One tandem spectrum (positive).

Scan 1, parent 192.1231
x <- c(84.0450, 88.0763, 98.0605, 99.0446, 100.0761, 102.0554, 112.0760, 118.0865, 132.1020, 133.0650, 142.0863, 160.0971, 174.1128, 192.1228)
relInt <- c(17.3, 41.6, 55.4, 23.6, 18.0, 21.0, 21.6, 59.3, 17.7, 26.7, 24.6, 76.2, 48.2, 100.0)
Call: Fragments: 160.0971 C7H14NO3+, 118.0865 C5H12NO2+. C8H18NO4+; most likely C8H17NO4 as [M+H]+. No structure assigned. Estimated probability 0.90. Observed at 0.6 min.

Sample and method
MS platform: Q Exactive
Study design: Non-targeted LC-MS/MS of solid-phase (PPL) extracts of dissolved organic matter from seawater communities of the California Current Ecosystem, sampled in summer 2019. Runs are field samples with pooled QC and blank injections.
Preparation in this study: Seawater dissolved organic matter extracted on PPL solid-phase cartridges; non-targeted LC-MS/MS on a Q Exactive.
This injection: run type: pooled QC
Project: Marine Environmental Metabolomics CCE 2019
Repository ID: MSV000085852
